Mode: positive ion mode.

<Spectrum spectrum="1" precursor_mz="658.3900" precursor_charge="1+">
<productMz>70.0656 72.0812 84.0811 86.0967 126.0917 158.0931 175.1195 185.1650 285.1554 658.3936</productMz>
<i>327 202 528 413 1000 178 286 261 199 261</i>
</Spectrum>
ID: Ion C28H52N9O9+, likely [M+H]+ of C28H51N9O9; structure open. Retention 0.5 min.
Peak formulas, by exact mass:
  658.3936: C28H52N9O9+ (precursor)
  185.1650: C10H21N2O+
  175.1195: C6H15N4O2+
  158.0931: C6H12N3O2+
  126.0917: C7H12NO+
  86.0967: C5H12N+
  84.0811: C5H10N+
  72.0812: C4H10N+
  70.0656: C4H8N+

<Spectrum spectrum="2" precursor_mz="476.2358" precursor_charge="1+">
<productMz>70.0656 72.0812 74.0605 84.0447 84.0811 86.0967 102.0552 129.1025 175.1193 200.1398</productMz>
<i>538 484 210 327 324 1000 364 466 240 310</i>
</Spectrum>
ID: Composition C19H34N5O9+; not identified further. Retention 0.5 min.
Peak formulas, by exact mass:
  200.1398: C9H18N3O2+
  175.1193: C6H15N4O2+
  102.0552: C4H8NO2+
  86.0967: C5H12N+
  84.0811: C5H10N+
  84.0447: C4H6NO+
  74.0605: C3H8NO+
  72.0812: C4H10N+
  70.0656: C4H8N+

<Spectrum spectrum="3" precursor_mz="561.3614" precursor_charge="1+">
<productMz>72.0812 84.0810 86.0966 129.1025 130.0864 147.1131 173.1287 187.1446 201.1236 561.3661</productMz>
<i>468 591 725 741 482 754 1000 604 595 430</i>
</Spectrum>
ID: Ion C25H49N6O8+, likely [M+H]+ of C25H48N6O8; structure open. Retention 0.6 min.
Peak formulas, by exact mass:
  561.3661: C25H49N6O8+ (precursor)
  201.1236: C9H17N2O3+
  187.1446: C9H19N2O2+
  173.1287: C8H17N2O2+
  147.1131: C6H15N2O2+
  130.0864: C6H12NO2+
  86.0966: C5H12N+
  84.0810: C5H10N+
  72.0812: C4H10N+

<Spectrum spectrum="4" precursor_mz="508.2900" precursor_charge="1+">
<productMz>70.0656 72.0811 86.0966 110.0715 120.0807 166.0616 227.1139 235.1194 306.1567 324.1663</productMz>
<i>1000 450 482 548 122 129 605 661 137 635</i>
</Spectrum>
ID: Ion C23H43KN5O5+, likely [M+K]+ of C23H43N5O5; structure open. Another ion of the same compound would help confirm this. Retention 1.0 min.
Peak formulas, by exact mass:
  324.1663: C14H22N5O4+
  235.1194: C11H15N4O2+
  227.1139: C9H15N4O3+
  166.0616: C7H8N3O2+
  120.0807: C8H10N+
  110.0715: C5H8N3+
  86.0966: C5H12N+
  72.0811: C4H10N+
  70.0656: C4H8N+

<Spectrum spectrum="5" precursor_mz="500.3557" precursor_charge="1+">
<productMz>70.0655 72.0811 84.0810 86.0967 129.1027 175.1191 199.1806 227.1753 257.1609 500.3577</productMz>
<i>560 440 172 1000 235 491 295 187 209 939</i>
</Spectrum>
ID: Ion C23H46N7O5+, likely [M+H]+ of C23H45N7O5; structure open. Retention 1.3 min.
Peak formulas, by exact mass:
  500.3577: C23H46N7O5+ (precursor)
  257.1609: C11H21N4O3+
  227.1753: C12H23N2O2+
  199.1806: C11H23N2O+
  175.1191: C6H15N4O2+
  86.0967: C5H12N+
  84.0810: C5H10N+
  72.0811: C4H10N+
  70.0655: C4H8N+

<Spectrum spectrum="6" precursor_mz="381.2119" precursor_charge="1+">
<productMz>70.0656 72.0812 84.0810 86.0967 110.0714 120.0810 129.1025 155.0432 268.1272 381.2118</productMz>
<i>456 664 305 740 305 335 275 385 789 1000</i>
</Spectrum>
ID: Ion C16H30N4NaO5+, likely [M+Na]+ of C16H30N4O5; structure open. Retention 2.4 min.
Peak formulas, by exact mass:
  381.2118: C16H30N4NaO5+ (precursor)
  268.1272: C10H19N3NaO4+
  155.0432: C4H8N2NaO3+
  120.0810: C8H10N+
  110.0714: C5H8N3+
  86.0967: C5H12N+
  84.0810: C5H10N+
  72.0812: C4H10N+
  70.0656: C4H8N+

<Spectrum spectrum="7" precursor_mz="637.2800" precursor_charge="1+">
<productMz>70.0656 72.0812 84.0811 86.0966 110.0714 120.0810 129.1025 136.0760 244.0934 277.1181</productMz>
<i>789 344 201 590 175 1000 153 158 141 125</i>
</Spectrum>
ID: Ion C28H41N6O11+, likely [M+H]+ of C28H40N6O11; structure open. Retention 2.5 min.
Possible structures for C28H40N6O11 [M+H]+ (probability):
  CC(C)CC(N)C(=O)NC(CC(=O)O)C(=O)NC(Cc1ccccc1)C(=O)NC(CCC(=O)O)C(=O)NC(CC(N)=O)C(=O)O (in silico): 12%
  something else: 88%
Peak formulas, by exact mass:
  277.1181: C14H17N2O4+
  244.0934: C9H14N3O5+
  136.0760: C8H10NO+
  120.0810: C8H10N+
  110.0714: C5H8N3+
  86.0966: C5H12N+
  84.0811: C5H10N+
  72.0812: C4H10N+
  70.0656: C4H8N+

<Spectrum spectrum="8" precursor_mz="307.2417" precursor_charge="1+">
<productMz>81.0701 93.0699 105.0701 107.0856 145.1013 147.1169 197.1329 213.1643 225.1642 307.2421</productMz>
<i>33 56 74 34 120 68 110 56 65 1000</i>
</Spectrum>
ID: Composition C23H31+; not identified further. Another ion of the same compound would help confirm this. Retention 4.6 min.
Peak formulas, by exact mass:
  307.2421: C23H31+ (precursor)
  225.1642: C17H21+ loss of C6H10
  213.1643: C16H21+ loss of C7H10
  197.1329: C15H17+
  147.1169: C11H15+
  145.1013: C11H13+
  107.0856: C8H11+
  105.0701: C8H9+
  93.0699: C7H9+
  81.0701: C6H9+

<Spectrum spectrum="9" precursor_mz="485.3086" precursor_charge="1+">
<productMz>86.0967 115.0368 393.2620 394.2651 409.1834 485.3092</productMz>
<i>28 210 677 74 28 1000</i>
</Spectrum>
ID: Composition C24H46NaO8+; not identified further. Retention 5.2 min.
Peak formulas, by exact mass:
  485.3092: C24H46NaO8+ (precursor)
  393.2620: C21H38NaO5+ loss of C3H8O3
  115.0368: C3H8NaO3+

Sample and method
Organism: Mus musculus
MS platform: Q Exactive
Method: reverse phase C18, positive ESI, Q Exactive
Extract: methanol-water (1:1)
Title: ABX 3D Mouse Plates 1-16
Accession: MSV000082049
